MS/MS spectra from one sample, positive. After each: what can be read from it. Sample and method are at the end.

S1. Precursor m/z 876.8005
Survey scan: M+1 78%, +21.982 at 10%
67.055 (I=29) = C5H7+
69.071 (I=37) = C5H9+
71.086 (I=35) = C5H11+
81.070 (I=52) = C6H9+
83.086 (I=59) = C6H11+
95.086 (I=80) = C7H11+
97.102 (I=44) = C7H13+
109.102 (I=44) = C8H13+
577.519 (I=100) = C37H69O4+
603.535 (I=37) = C39H71O4+
Result: Composition C55H106NO6+; not identified further. Class: Glycerolipids. Observed at 29.8 min. CE 30.

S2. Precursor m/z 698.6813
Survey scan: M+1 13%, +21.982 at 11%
71.086 (I=17) = C5H11+
95.086 (I=34) = C7H11+
102.128 (I=98)
109.101 (I=37) = C8H13+
121.101 (I=18) = C9H13+
123.117 (I=16) = C9H15+
135.117 (I=19) = C10H15+
147.117 (I=44) = C11H15+
161.132 (I=60) = C12H17+
369.352 (I=100) = C27H45+
Result: Composition C47H88NO2+; not identified further. Class: Steroids and steroid derivatives. Observed at 29.8 min. CE 30.

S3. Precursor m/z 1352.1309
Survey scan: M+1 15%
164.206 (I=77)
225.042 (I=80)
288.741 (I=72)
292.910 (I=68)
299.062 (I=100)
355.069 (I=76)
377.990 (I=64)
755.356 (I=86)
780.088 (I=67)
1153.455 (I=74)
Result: Unknown. Observed at 29.9 min. CE 30.

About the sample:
Species: Homo sapiens
Acquired on: Thermo Q Exactive Orbitrap
Study design: Untargeted lipidomics of MiaPaCa-2 pancreatic cancer cells compared between control and cystine limitation stress adapted (CLSA) cells. The study asks how chronic cystine limitation reprograms lipid metabolism.
Run details: extract: methanol/MTBE/water lipid extraction (upper MTBE phase); strain: MiaPaCa-2; material: pancreatic cancer cells; chromatography: Reversed phase; Cadenza CD-C18 HPLC column (3.0 μm) 2.0 mm i.d. x 150 mm length (Imtakt, CD025)
Title: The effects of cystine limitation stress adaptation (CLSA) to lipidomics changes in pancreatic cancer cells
